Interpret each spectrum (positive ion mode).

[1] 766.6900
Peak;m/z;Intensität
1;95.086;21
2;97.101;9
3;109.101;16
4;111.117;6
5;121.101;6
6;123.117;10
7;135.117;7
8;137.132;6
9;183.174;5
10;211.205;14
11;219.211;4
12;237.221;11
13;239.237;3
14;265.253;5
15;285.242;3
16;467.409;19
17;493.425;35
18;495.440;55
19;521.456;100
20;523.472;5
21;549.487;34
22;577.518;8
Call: Level 3: TG 44:1 | C47H88O6 | [M+NH4]+. Sum composition; the individual chains are not resolved. Retention time: 4078 s.
Peak assignments: m/z 577.518 C37H69O4+ (C10H23NO2 lost); m/z 549.487 C35H65O4+; m/z 523.472 C33H63O4+; m/z 521.456 C33H61O4+; m/z 495.440 C31H59O4+; m/z 493.425 C31H57O4+; m/z 467.409 C29H55O4+; m/z 265.253 C18H33O+; m/z 237.221 C16H29O+; m/z 211.205 C14H27O+; m/z 183.174 C12H23O+; m/z 137.132 C10H17+; m/z 135.117 C10H15+; m/z 123.117 C9H15+; m/z 121.101 C9H13+; m/z 111.117 C8H15+; m/z 109.101 C8H13+; m/z 97.101 C7H13+; m/z 95.086 C7H11+

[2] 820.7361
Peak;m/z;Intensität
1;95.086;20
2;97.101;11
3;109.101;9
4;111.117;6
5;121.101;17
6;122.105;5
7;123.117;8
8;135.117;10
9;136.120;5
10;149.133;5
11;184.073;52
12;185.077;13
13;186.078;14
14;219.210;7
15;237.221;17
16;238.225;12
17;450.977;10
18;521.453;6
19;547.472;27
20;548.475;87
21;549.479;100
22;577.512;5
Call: Lipid: TG 48:2 (C51H94O6, [M+NH4]+). Retention time: 4085 s.
Peak assignments: m/z 547.472 C35H63O4+; m/z 237.221 C16H29O+; m/z 219.210 C16H27+; m/z 149.133 C11H17+; m/z 135.117 C10H15+; m/z 123.117 C9H15+; m/z 121.101 C9H13+; m/z 111.117 C8H15+; m/z 109.101 C8H13+; m/z 97.101 C7H13+; m/z 95.086 C7H11+

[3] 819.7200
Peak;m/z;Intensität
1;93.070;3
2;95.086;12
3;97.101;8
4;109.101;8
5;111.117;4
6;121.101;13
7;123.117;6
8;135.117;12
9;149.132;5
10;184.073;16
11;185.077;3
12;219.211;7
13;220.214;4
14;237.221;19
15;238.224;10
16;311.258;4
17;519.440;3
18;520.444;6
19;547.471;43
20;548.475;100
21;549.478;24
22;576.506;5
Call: Ion C50H95N2O6+; neutral C50H91NO6, RDBE 6; structure open. Retention time: 4088 s.
Peak assignments: m/z 547.471 C35H63O4+; m/z 311.258 C19H35O3+; m/z 237.221 C16H29O+; m/z 219.211 C16H27+; m/z 184.073 C9H12O4+•; m/z 149.132 C11H17+; m/z 135.117 C10H15+; m/z 123.117 C9H15+; m/z 121.101 C9H13+; m/z 111.117 C8H15+; m/z 109.101 C8H13+; m/z 97.101 C7H13+; m/z 95.086 C7H11+

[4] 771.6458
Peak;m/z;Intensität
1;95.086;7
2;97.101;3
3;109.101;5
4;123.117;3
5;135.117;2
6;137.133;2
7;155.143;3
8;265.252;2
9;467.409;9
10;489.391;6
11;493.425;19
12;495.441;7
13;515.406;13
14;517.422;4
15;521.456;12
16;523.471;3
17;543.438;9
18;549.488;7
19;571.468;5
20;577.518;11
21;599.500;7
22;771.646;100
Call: Ion C47H88NaO6+, likely [M+Na]+ of C47H88O6; structure open. Estimated probability 0.96. Retention time: 4090 s.
Peak assignments: m/z 771.646 precursor; m/z 599.500 C37H68NaO4+ (C10H20O2 lost); m/z 571.468 C35H64NaO4+; m/z 543.438 C33H60NaO4+; m/z 517.422 C31H58NaO4+; m/z 515.406 C31H56NaO4+; m/z 489.391 C29H54NaO4+; m/z 265.252 C18H33O+; m/z 155.143 C10H19O+; m/z 137.133 C10H17+; m/z 135.117 C10H15+; m/z 123.117 C9H15+; m/z 109.101 C8H13+; m/z 97.101 C7H13+; m/z 95.086 C7H11+

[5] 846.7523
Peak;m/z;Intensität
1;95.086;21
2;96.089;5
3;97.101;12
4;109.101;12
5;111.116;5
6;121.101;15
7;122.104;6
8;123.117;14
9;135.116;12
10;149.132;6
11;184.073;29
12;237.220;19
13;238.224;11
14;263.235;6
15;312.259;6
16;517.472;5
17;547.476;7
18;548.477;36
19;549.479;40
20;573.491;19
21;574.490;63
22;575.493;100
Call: Composition C53H100NO6+; not identified further. Estimated probability 0.98. Retention time: 4098 s.
Peak assignments: m/z 575.493 C36H65NO4+•; m/z 573.491 C37H65O4+; m/z 237.220 C16H29O+; m/z 184.073 C9H12O4+•; m/z 149.132 C11H17+; m/z 135.116 C10H15+; m/z 123.117 C9H15+; m/z 121.101 C9H13+; m/z 111.116 C8H15+; m/z 109.101 C8H13+; m/z 97.101 C7H13+; m/z 95.086 C7H11+

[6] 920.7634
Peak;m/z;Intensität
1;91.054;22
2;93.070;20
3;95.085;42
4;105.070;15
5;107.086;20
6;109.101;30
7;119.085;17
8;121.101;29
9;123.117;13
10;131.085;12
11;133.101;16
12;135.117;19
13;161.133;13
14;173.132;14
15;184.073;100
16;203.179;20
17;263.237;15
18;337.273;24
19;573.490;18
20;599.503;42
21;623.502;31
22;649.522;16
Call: C59H98O6, [M+NH4]+: TG 56:8 or an isomer (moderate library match). Retention time: 4111 s.
Peak assignments: m/z 623.502 C41H67O4+; m/z 599.503 C39H67O4+; m/z 337.273 C21H37O3+; m/z 263.237 C18H31O+; m/z 203.179 C15H23+; m/z 184.073 C9H12O4+•; m/z 173.132 C13H17+; m/z 161.133 C12H17+; m/z 135.117 C10H15+; m/z 133.101 C10H13+; m/z 131.085 C10H11+; m/z 123.117 C9H15+; m/z 121.101 C9H13+; m/z 119.085 C9H11+; m/z 109.101 C8H13+; m/z 107.086 C8H11+; m/z 105.070 C8H9+; m/z 95.085 C7H11+; m/z 93.070 C7H9+; m/z 91.054 C7H7+

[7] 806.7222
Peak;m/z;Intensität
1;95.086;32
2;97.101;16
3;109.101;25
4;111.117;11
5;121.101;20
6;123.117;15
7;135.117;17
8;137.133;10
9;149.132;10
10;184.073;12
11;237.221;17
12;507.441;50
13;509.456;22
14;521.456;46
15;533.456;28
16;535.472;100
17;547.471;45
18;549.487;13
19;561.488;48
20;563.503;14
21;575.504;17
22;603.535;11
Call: Lipid: TG 47:2 (C50H92O6, [M+NH4]+). Only the total of carbons and double bonds is known. Retention time: 4123 s.
Peak assignments: m/z 603.535 C39H71O4+; m/z 575.504 C37H67O4+; m/z 563.503 C36H67O4+; m/z 561.488 C36H65O4+; m/z 549.487 C35H65O4+; m/z 547.471 C35H63O4+; m/z 535.472 C34H63O4+; m/z 533.456 C34H61O4+; m/z 521.456 C33H61O4+; m/z 509.456 C32H61O4+; m/z 507.441 C32H59O4+; m/z 237.221 C16H29O+; m/z 149.132 C11H17+; m/z 137.133 C10H17+; m/z 135.117 C10H15+; m/z 123.117 C9H15+; m/z 121.101 C9H13+; m/z 111.117 C8H15+; m/z 109.101 C8H13+; m/z 97.101 C7H13+; m/z 95.086 C7H11+

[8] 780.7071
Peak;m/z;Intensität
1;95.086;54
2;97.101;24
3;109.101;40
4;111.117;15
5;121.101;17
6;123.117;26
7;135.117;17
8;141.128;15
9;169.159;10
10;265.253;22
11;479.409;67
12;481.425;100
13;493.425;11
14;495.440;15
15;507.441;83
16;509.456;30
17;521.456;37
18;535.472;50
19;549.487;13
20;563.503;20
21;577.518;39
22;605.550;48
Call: [M+NH4]+ of TG 45:1, C48H90O6 (rule-based lipid annotation). Retention time: 4126 s.
Peak assignments: m/z 605.550 C39H73O4+ (C9H21NO2 lost); m/z 577.518 C37H69O4+; m/z 563.503 C36H67O4+; m/z 549.487 C35H65O4+; m/z 535.472 C34H63O4+; m/z 521.456 C33H61O4+; m/z 509.456 C32H61O4+; m/z 507.441 C32H59O4+; m/z 495.440 C31H59O4+; m/z 493.425 C31H57O4+; m/z 481.425 C30H57O4+; m/z 479.409 C30H55O4+; m/z 265.253 C18H33O+; m/z 169.159 C11H21O+; m/z 141.128 C9H17O+; m/z 135.117 C10H15+; m/z 123.117 C9H15+; m/z 121.101 C9H13+; m/z 111.117 C8H15+; m/z 109.101 C8H13+; m/z 97.101 C7H13+; m/z 95.086 C7H11+

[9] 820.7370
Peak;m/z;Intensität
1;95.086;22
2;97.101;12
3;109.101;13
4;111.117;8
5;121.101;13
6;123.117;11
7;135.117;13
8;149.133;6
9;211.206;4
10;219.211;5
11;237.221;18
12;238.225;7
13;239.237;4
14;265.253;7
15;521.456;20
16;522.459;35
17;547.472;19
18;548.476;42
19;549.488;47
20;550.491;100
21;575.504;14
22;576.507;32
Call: Level 3: TG 48:2 | C51H94O6 | [M+NH4]+. Retention time: 4146 s.
Peak assignments: m/z 575.504 C37H67O4+; m/z 549.488 C35H65O4+; m/z 547.472 C35H63O4+; m/z 521.456 C33H61O4+; m/z 265.253 C18H33O+; m/z 239.237 C16H31O+; m/z 237.221 C16H29O+; m/z 219.211 C16H27+; m/z 211.206 C14H27O+; m/z 149.133 C11H17+; m/z 135.117 C10H15+; m/z 123.117 C9H15+; m/z 121.101 C9H13+; m/z 111.117 C8H15+; m/z 109.101 C8H13+; m/z 97.101 C7H13+; m/z 95.086 C7H11+

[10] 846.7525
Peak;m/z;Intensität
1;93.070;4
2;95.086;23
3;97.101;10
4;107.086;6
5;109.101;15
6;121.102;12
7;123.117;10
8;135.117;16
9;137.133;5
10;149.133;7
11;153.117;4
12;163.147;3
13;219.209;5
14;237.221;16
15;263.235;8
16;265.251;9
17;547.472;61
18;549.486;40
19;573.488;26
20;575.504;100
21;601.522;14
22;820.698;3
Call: Level 3: TG 50:3 | C53H96O6 | [M+NH4]+. Retention time: 4157 s.
Peak assignments: m/z 601.522 C39H69O4+; m/z 575.504 C37H67O4+; m/z 573.488 C37H65O4+; m/z 549.486 C35H65O4+; m/z 547.472 C35H63O4+; m/z 265.251 C18H33O+; m/z 237.221 C16H29O+; m/z 149.133 C11H17+; m/z 137.133 C10H17+; m/z 135.117 C10H15+; m/z 123.117 C9H15+; m/z 121.102 C9H13+; m/z 109.101 C8H13+; m/z 107.086 C8H11+; m/z 97.101 C7H13+; m/z 95.086 C7H11+; m/z 93.070 C7H9+

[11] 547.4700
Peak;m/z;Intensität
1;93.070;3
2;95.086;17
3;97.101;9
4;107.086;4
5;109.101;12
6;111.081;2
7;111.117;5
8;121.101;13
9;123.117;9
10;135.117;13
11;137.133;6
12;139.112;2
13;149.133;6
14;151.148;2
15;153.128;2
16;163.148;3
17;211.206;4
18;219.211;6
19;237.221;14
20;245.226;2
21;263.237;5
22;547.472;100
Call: Composition C35H63O4+; not identified further. Class: Glycerolipids. Estimated probability 0.97. Retention time: 4157 s.
Peak assignments: m/z 547.472 precursor; m/z 263.237 C18H31O+; m/z 245.226 C18H29+; m/z 237.221 C16H29O+; m/z 219.211 C16H27+; m/z 211.206 C14H27O+; m/z 163.148 C12H19+; m/z 153.128 C10H17O+; m/z 151.148 C11H19+; m/z 149.133 C11H17+; m/z 139.112 C9H15O+; m/z 137.133 C10H17+; m/z 135.117 C10H15+; m/z 123.117 C9H15+; m/z 121.101 C9H13+; m/z 111.117 C8H15+; m/z 111.081 C7H11O+; m/z 109.101 C8H13+; m/z 107.086 C8H11+; m/z 97.101 C7H13+; m/z 95.086 C7H11+; m/z 93.070 C7H9+

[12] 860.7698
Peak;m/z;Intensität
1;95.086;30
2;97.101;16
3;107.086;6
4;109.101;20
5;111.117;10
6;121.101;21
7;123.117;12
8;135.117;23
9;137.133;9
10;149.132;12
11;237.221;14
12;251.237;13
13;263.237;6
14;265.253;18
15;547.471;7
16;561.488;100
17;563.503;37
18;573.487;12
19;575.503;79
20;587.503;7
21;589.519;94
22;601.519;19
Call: triacylglycerol; TG 51:3; C54H98O6; [M+NH4]+. Retention time: 4181 s.
Peak assignments: m/z 601.519 C39H69O4+; m/z 589.519 C38H69O4+; m/z 587.503 C38H67O4+; m/z 575.503 C37H67O4+; m/z 573.487 C37H65O4+; m/z 563.503 C36H67O4+; m/z 561.488 C36H65O4+; m/z 547.471 C35H63O4+; m/z 265.253 C18H33O+; m/z 263.237 C18H31O+; m/z 251.237 C17H31O+; m/z 237.221 C16H29O+; m/z 149.132 C11H17+; m/z 137.133 C10H17+; m/z 135.117 C10H15+; m/z 123.117 C9H15+; m/z 121.101 C9H13+; m/z 111.117 C8H15+; m/z 109.101 C8H13+; m/z 107.086 C8H11+; m/z 97.101 C7H13+; m/z 95.086 C7H11+

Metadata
Organism or sample type: Mus musculus
Acquired on: LTQ Orbitrap Velos
Method: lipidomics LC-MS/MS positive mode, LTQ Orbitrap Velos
Time: 4 days
Material: lung
Treatment: mock infection (PBS)
Study: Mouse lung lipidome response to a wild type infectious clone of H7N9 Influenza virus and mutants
